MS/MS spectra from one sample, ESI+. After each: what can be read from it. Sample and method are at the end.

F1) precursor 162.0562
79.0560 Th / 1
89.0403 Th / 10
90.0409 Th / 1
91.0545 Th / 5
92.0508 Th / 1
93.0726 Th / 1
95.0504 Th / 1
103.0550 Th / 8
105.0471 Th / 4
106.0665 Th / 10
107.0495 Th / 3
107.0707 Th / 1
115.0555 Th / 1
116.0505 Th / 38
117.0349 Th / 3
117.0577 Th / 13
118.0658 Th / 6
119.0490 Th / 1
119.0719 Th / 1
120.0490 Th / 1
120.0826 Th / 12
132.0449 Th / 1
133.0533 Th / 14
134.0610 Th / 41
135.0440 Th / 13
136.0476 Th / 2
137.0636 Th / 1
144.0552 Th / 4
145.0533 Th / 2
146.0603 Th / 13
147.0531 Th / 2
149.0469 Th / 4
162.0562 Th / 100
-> Composition C9H8NO2+; not identified further. It comes off at 0.5 min.
Peak assignments: 89.0403 C7H5+ (loss of C2H3NO2); 91.0545 C7H7+ (loss of C2HNO2); 103.0550 C8H7+ (loss of CHNO2); 106.0665 C7H8N+ (loss of C2O2); 107.0495 C7H7O+ (loss of C2HNO); 116.0505 C8H6N+ (loss of CH2O2); 117.0349 C8H5O+ (loss of CH3NO); 118.0658 C8H8N+ (loss of CO2); 134.0610 C8H8NO+ (loss of CO); 135.0440 C8H7O2+ (loss of HCN); 162.0562 precursor

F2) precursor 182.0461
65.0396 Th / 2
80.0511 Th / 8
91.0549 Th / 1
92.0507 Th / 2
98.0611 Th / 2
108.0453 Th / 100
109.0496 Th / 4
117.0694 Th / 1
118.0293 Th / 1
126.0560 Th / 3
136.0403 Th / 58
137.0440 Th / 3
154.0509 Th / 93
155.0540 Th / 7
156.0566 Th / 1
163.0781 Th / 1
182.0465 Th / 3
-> Likely formula C8H7NO4 ([M+H]+, ion C8H8NO4+). It comes off at 0.5 min.
Peak assignments: 80.0511 C5H6N+ (loss of C3H2O4); 108.0453 C6H6NO+ (loss of C2H2O3); 136.0403 C7H6NO2+ (loss of CH2O2); 154.0509 C7H8NO3+ (loss of CO); 182.0465 precursor

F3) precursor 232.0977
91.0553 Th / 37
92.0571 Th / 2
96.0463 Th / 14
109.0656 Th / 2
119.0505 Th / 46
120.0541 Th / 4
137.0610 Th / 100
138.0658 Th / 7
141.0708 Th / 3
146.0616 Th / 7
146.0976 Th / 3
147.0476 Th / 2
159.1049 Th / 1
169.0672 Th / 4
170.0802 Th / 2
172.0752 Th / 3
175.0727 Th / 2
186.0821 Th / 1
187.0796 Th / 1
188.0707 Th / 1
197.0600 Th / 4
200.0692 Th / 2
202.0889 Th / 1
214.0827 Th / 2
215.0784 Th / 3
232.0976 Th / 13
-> Composition C13H14NO3+; not identified further. It comes off at 0.5 min.
Peak assignments: 91.0553 C7H7+ (loss of C6H7NO3); 96.0463 C5H6NO+ (loss of C8H8O2); 119.0505 C8H7O+ (loss of C5H7NO2); 137.0610 C8H9O2+ (loss of C5H5NO); 146.0616 C9H8NO+ (loss of C4H6O2); 197.0600 C13H9O2+ (loss of H2O + NH3); 232.0976 precursor

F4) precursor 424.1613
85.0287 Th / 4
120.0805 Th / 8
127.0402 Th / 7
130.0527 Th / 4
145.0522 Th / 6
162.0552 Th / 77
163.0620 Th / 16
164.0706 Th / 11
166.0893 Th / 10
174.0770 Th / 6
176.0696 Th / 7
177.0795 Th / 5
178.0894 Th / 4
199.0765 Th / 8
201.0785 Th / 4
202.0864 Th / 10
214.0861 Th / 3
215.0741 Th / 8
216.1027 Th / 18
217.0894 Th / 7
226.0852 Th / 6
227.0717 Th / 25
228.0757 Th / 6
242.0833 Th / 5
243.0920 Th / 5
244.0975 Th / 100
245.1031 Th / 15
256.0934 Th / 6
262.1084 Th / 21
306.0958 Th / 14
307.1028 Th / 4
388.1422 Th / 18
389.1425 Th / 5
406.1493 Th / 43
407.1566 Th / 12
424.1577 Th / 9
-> Likely formula C20H25NO9 ([M+H]+, ion C20H26NO9+). It comes off at 0.5 min.
Peak assignments: 120.0805 C8H10N+; 127.0402 C6H7O3+; 130.0527 C5H8NO3+; 145.0522 C6H9O4+; 162.0552 C9H8NO2+; 163.0620 C6H11O5+; 164.0706 C9H10NO2+; 166.0893 C9H12NO2+; 174.0770 C7H12NO4+; 178.0894 C10H12NO2+; 199.0765 C13H11O2+; 202.0864 C12H12NO2+; 216.1027 C13H14NO2+; 217.0894 C13H13O3+; 227.0717 C14H11O3+ (loss of C6H15NO6); 242.0833 C14H12NO3+ (loss of C6H14O6); 244.0975 C14H14NO3+ (loss of C6H12O6); 262.1084 C14H16NO4+ (loss of C6H10O5); 388.1422 C20H22NO7+ (loss of 2 H2O); 406.1493 C20H24NO8+ (loss of H2O)

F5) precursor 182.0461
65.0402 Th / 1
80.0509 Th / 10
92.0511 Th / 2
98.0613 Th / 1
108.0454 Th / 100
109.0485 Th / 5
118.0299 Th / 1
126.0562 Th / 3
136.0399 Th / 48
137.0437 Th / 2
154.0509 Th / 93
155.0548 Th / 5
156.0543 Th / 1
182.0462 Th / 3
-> Likely formula C8H7NO4 ([M+H]+, ion C8H8NO4+). It comes off at 0.6 min.
Peak assignments: 80.0509 C5H6N+ (loss of C3H2O4); 108.0454 C6H6NO+ (loss of C2H2O3); 136.0399 C7H6NO2+ (loss of CH2O2); 154.0509 C7H8NO3+ (loss of CO); 182.0462 precursor

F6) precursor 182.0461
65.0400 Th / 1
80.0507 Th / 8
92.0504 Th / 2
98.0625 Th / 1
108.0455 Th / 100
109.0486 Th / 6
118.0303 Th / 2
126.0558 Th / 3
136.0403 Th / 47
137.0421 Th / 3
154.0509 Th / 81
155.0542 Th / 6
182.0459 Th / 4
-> Likely formula C8H7NO4 ([M+H]+, ion C8H8NO4+). It comes off at 0.6 min.
Peak assignments: 80.0507 C5H6N+ (loss of C3H2O4); 108.0455 C6H6NO+ (loss of C2H2O3); 136.0403 C7H6NO2+ (loss of CH2O2); 154.0509 C7H8NO3+ (loss of CO); 182.0459 precursor

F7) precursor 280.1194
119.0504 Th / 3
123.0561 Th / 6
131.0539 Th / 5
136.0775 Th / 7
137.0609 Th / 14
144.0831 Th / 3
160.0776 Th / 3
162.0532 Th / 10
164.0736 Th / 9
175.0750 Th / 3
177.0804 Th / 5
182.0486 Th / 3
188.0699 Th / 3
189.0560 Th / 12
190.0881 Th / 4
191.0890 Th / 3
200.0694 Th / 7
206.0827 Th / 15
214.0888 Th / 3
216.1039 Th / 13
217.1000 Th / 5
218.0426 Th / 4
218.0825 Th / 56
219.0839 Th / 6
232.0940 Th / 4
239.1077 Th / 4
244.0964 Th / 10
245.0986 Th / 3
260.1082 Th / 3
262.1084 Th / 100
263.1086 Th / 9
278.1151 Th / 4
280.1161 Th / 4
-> Composition C14H18NO5+; not identified further. It comes off at 0.7 min.
Peak assignments: 136.0775 C8H10NO+ (loss of C6H8O4); 137.0609 C8H9O2+ (loss of C6H9NO3); 164.0736 C9H10NO2+ (loss of C5H8O3); 189.0560 C11H9O3+ (loss of C3H9NO2); 190.0881 C11H12NO2+ (loss of C3H6O3); 206.0827 C11H12NO3+ (loss of C3H6O2); 216.1039 C13H14NO2+ (loss of CH2O2 + H2O); 218.0825 C12H12NO3+ (loss of C2H6O2); 244.0964 C14H14NO3+ (loss of 2 H2O); 262.1084 C14H16NO4+ (loss of H2O)

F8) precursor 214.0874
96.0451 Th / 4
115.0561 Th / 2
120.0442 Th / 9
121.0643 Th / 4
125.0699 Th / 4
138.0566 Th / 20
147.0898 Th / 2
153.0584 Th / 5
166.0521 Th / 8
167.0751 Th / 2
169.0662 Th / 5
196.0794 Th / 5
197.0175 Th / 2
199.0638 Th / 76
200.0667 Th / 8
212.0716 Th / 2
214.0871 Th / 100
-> Best ion formula, uncertain: C13H12NO2+. It comes off at 0.7 min.
Peak assignments: 96.0451 C5H6NO+ (loss of C8H6O); 120.0442 C7H6NO+ (loss of C6H6O); 121.0643 C8H9O+ (loss of C5H3NO); 138.0566 C7H8NO2+ (loss of C6H4); 169.0662 C12H9O+ (loss of CH3NO); 196.0794 C13H10NO+ (loss of H2O); 214.0871 precursor

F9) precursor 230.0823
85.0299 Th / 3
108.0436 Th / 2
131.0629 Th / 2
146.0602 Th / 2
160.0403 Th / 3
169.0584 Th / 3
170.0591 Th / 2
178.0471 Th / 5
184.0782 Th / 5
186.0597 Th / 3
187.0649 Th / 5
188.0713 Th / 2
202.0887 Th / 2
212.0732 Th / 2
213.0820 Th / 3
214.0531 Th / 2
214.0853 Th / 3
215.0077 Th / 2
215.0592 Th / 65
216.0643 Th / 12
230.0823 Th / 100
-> Likely formula C13H11NO3 ([M+H]+, ion C13H12NO3+). It comes off at 0.8 min.
Peak assignments: 85.0299 C4H5O2+ (loss of C9H7NO); 160.0403 C9H6NO2+ (loss of C4H6O); 184.0782 C12H10NO+ (loss of CH2O2); 230.0823 precursor

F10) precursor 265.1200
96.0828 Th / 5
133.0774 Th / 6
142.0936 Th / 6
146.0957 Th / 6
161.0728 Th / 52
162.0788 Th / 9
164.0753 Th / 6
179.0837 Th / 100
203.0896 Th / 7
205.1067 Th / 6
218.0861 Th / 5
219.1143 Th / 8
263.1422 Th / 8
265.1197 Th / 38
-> Likely formula C13H16N2O4 ([M+H]+, ion C13H17N2O4+). It comes off at 0.9 min.
Peak assignments: 96.0828 C6H10N+ (loss of C7H7NO4); 133.0774 C8H9N2+ (loss of C5H8O4); 146.0957 C10H12N+ (loss of C3H5NO4); 161.0728 C9H9N2O+ (loss of C4H8O3); 179.0837 C9H11N2O2+ (loss of C4H6O2); 219.1143 C12H15N2O2+ (loss of CH2O2); 265.1197 precursor

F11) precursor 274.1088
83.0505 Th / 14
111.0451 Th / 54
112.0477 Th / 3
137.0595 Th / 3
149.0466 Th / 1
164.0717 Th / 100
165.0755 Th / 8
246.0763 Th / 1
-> Best ion formula, uncertain: C15H16NO4+. It comes off at 0.9 min.
Peak assignments: 83.0505 C5H7O+ (loss of C10H9NO3); 111.0451 C6H7O2+ (loss of C9H9NO2); 164.0717 C9H10NO2+ (loss of C6H6O2)

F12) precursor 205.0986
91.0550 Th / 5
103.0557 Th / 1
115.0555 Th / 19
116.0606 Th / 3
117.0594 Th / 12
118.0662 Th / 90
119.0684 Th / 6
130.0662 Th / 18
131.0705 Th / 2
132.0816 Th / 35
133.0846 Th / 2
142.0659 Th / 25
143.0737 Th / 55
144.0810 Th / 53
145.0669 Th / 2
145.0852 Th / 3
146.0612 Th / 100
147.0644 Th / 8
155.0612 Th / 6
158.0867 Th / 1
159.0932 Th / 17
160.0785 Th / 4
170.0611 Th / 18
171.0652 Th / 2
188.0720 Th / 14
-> Level 2: Tryptophan | C11H12N2O2 | [M+H]+ | NC(Cc1c[nH]c2ccccc12)C(=O)O No standard was run, so an isomer is possible. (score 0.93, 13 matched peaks). It comes off at 0.9 min.
Peak assignments: 91.0550 C7H7+ (loss of C4H6N2O2); 115.0555 C9H7+ (loss of C2H6N2O2); 118.0662 C8H8N+ (piece *c1c[nH]c2ccccc12); 130.0662 C9H8N+ indolylmethyl (quinolinium); 132.0816 C9H10N+ (piece *Cc1c[nH]c2ccccc12); 142.0659 C10H8N+ (loss of CH5NO2); 144.0810 C10H10N+ (loss of CH3NO2); 146.0612 C9H8NO+ (loss of C2H5NO); 159.0932 C10H11N2+ tryptophan immonium; 170.0611 C11H8NO+ (loss of H2O + NH3); 188.0720 C11H10NO2+ (loss of NH3)

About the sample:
Source given for the study: food metagenome
Instrument: maXis
Study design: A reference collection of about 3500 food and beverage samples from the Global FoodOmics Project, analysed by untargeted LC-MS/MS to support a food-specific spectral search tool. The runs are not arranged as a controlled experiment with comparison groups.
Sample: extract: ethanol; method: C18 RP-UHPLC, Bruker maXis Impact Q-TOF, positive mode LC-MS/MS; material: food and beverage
Data set: Global Foodomics dataset 3500
